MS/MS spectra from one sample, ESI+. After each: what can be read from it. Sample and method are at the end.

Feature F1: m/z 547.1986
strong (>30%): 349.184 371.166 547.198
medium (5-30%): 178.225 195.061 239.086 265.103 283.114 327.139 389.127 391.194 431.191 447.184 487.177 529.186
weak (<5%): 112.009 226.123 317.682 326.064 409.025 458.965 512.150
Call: Ion C23H29FN8O5P+; neutral C23H28FN8O5P, RDBE 14; structure open. CE 40.

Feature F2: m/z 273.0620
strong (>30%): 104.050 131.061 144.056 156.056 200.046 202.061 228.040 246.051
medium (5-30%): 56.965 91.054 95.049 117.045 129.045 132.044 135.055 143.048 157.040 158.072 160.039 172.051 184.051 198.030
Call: Ion C12H9N4O4+, likely [M+H]+ of C12H8N4O4; structure open. CE 60.
Structure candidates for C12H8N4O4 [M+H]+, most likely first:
- 0.19 7-methyl-2,4-dioxo-1H-benzo[g]pteridine-8-carboxylic acid, Cc1cc2nc3c(=O)[nH]c(=O)[nH]c3nc2cc1C(=O)O
- 0.15 8-methyl-2,4-dioxo-1H-benzo[g]pteridine-7-carboxylic acid, Cc1cc2nc3[nH]c(=O)[nH]c(=O)c3nc2cc1C(=O)O
- 0.14 10-methyl-2,4-dioxobenzo[g]pteridine-7-carboxylic acid, Cn1c2nc(=O)[nH]c(=O)c-2nc2cc(C(=O)O)ccc21
- 0.03 4-(2,6-dioxo-3,5-dihydropurin-8-yl)benzoic acid, O=C1NC(=O)C2N=C(c3ccc(C(=O)O)cc3)N=C2N1
- 0.49 none of these

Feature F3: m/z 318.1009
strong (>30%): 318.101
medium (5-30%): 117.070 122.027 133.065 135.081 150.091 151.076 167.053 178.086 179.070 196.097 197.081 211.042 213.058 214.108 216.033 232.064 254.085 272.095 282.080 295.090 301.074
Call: Ion C13H20NO6S+, likely [M+H]+ of C13H19NO6S; structure open. CE 20.

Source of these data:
Species named by the depositors: Homo sapiens
Dataset: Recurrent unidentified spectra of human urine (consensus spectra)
